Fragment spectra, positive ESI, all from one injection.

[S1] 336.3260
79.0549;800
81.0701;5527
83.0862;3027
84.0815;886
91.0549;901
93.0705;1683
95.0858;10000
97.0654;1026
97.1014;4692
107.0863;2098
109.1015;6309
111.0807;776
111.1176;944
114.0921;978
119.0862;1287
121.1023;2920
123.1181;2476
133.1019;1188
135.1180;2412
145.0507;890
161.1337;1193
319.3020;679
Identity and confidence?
Composition C22H42NO+; not identified further. tR 9.0 min.
Peak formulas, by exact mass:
  m/z 79.0549 C6H7+
  m/z 81.0701 C6H9+
  m/z 83.0862 C6H11+
  m/z 84.0815 C5H10N+
  m/z 91.0549 C7H7+
  m/z 93.0705 C7H9+
  m/z 95.0858 C7H11+
  m/z 97.0654 C6H9O+
  m/z 97.1014 C7H13+
  m/z 107.0863 C8H11+
  m/z 109.1015 C8H13+
  m/z 111.0807 C7H11O+
  m/z 111.1176 C8H15+
  m/z 114.0921 C6H12NO+
  m/z 119.0862 C9H11+
  m/z 121.1023 C9H13+
  m/z 133.1019 C10H13+
  m/z 135.1180 C10H15+
  m/z 161.1337 C12H17+

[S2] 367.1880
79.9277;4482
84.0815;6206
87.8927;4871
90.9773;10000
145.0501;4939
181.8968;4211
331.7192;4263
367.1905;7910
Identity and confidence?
No annotation. tR 9.1 min.

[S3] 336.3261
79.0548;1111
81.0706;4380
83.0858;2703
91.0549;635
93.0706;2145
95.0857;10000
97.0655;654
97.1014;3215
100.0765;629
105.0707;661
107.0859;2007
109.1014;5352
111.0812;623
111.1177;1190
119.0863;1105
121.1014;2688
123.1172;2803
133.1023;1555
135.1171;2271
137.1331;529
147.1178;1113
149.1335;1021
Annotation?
Composition C22H42NO+; not identified further. tR 9.2 min.
Peak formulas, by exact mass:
  m/z 79.0548 C6H7+
  m/z 81.0706 C6H9+
  m/z 83.0858 C6H11+
  m/z 91.0549 C7H7+
  m/z 93.0706 C7H9+
  m/z 95.0857 C7H11+
  m/z 97.0655 C6H9O+
  m/z 97.1014 C7H13+
  m/z 100.0765 C5H10NO+
  m/z 105.0707 C8H9+
  m/z 107.0859 C8H11+
  m/z 109.1014 C8H13+
  m/z 111.0812 C7H11O+
  m/z 111.1177 C8H15+
  m/z 119.0863 C9H11+
  m/z 121.1014 C9H13+
  m/z 123.1172 C9H15+
  m/z 133.1023 C10H13+
  m/z 135.1171 C10H15+
  m/z 137.1331 C10H17+
  m/z 147.1178 C11H15+
  m/z 149.1335 C11H17+

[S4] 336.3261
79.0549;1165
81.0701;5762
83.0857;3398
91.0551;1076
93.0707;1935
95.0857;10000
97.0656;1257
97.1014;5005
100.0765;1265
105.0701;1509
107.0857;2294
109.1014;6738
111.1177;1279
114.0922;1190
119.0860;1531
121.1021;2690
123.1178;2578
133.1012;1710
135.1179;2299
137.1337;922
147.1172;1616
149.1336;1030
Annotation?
C22H42NO+; most likely C22H41NO as [M+H]+. No structure assigned. tR 9.4 min.
Peak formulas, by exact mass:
  m/z 79.0549 C6H7+
  m/z 81.0701 C6H9+
  m/z 83.0857 C6H11+
  m/z 91.0551 C7H7+
  m/z 93.0707 C7H9+
  m/z 95.0857 C7H11+
  m/z 97.0656 C6H9O+
  m/z 97.1014 C7H13+
  m/z 100.0765 C5H10NO+
  m/z 105.0701 C8H9+
  m/z 107.0857 C8H11+
  m/z 109.1014 C8H13+
  m/z 111.1177 C8H15+
  m/z 114.0922 C6H12NO+
  m/z 119.0860 C9H11+
  m/z 121.1021 C9H13+
  m/z 123.1178 C9H15+
  m/z 133.1012 C10H13+
  m/z 135.1179 C10H15+
  m/z 137.1337 C10H17+
  m/z 147.1172 C11H15+
  m/z 149.1336 C11H17+

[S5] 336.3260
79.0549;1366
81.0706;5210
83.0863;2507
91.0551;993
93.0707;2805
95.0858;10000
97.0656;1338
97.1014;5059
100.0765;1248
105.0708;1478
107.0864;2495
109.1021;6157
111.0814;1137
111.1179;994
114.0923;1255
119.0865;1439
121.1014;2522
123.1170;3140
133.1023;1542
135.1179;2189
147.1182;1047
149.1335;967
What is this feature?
C22H42NO+; most likely C22H41NO as [M+H]+. No structure assigned. tR 9.5 min.
Peak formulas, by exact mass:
  m/z 79.0549 C6H7+
  m/z 81.0706 C6H9+
  m/z 83.0863 C6H11+
  m/z 91.0551 C7H7+
  m/z 93.0707 C7H9+
  m/z 95.0858 C7H11+
  m/z 97.0656 C6H9O+
  m/z 97.1014 C7H13+
  m/z 100.0765 C5H10NO+
  m/z 105.0708 C8H9+
  m/z 107.0864 C8H11+
  m/z 109.1021 C8H13+
  m/z 111.0814 C7H11O+
  m/z 111.1179 C8H15+
  m/z 114.0923 C6H12NO+
  m/z 119.0865 C9H11+
  m/z 121.1014 C9H13+
  m/z 123.1170 C9H15+
  m/z 133.1023 C10H13+
  m/z 135.1179 C10H15+
  m/z 149.1335 C11H17+

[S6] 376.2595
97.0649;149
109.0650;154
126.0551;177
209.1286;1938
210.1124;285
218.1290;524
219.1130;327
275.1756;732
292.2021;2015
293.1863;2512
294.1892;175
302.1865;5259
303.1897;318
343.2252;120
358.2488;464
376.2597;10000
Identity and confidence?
Composition C21H34N3O3+; not identified further. tR 9.5 min.
Peak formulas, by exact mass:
  m/z 209.1286 C11H17N2O2+
  m/z 210.1124 C11H16NO3+
  m/z 218.1290 C12H16N3O+
  m/z 219.1130 C12H15N2O2+
  m/z 275.1756 C16H23N2O2+
  m/z 292.2021 C16H26N3O2+
  m/z 293.1863 C16H25N2O3+
  m/z 302.1865 C17H24N3O2+
  m/z 358.2488 C21H32N3O2+
  m/z 376.2597 precursor

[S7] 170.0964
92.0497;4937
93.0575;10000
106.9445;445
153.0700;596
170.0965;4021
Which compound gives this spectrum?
Composition C12H12N+; not identified further. Likely class: Benzene and substituted derivatives. tR 9.6 min.
Peak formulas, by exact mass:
  m/z 92.0497 C6H6N+
  m/z 93.0575 C6H7N+•
  m/z 153.0700 C12H9+
  m/z 170.0965 precursor

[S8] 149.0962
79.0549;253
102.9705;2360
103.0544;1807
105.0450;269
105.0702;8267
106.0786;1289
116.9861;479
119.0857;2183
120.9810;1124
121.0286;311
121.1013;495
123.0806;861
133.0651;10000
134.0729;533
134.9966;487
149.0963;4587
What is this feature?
Composition C10H13O+; not identified further. tR 9.8 min.
Peak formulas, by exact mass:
  m/z 103.0544 C8H7+
  m/z 105.0702 C8H9+
  m/z 106.0786 C8H10+•
  m/z 119.0857 C9H11+
  m/z 121.1013 C9H13+
  m/z 123.0806 C8H11O+
  m/z 133.0651 C9H9O+
  m/z 149.0963 precursor

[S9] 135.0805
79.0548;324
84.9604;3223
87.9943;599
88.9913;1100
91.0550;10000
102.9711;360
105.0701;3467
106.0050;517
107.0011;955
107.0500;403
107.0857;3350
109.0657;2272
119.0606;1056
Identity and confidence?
Composition C9H11O+; not identified further. tR 9.8 min.
Candidates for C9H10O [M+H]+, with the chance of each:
  16% 2,4-Dimethylbenzaldehyde, Cc1ccc(C=O)c(C)c1
  5% 3,4-Dimethylbenzaldehyde, Cc1ccc(C=O)cc1C
  79% something else
Peak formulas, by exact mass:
  m/z 91.0550 C7H7+
  m/z 105.0701 C8H9+
  m/z 107.0500 C7H7O+
  m/z 107.0857 C8H11+
  m/z 109.0657 C7H9O+

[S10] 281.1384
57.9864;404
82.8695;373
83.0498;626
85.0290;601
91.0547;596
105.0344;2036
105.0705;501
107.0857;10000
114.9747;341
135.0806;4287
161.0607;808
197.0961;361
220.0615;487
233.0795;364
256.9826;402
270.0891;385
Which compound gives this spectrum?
Composition C15H21O5+; not identified further. tR 9.8 min.
Peak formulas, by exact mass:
  m/z 83.0498 C5H7O+
  m/z 85.0290 C4H5O2+
  m/z 91.0547 C7H7+
  m/z 105.0344 C7H5O+
  m/z 105.0705 C8H9+
  m/z 107.0857 C8H11+
  m/z 135.0806 C9H11O+
  m/z 161.0607 C10H9O2+

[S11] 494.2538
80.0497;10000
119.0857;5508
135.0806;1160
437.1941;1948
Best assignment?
C29H36NO6+ fits the precursor and fragments; [M+H]+ of C29H35NO6. Structure not assigned. tR 9.9 min.
Peak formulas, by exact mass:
  m/z 80.0497 C5H6N+
  m/z 119.0857 C9H11+
  m/z 135.0806 C9H11O+

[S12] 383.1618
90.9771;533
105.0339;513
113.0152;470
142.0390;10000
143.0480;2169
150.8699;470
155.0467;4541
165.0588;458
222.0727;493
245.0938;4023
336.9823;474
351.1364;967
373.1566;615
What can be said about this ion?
C24H24NaO3+; most likely C24H24O3 as [M+Na]+. No structure assigned. tR 9.9 min.
Peak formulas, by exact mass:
  m/z 105.0339 C7H5O+
  m/z 142.0390 C8H7NaO+•
  m/z 155.0467 C9H8NaO+
  m/z 245.0938 C16H14NaO+
  m/z 351.1364 C23H20NaO2+

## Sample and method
MS platform: Thermo Fusion
This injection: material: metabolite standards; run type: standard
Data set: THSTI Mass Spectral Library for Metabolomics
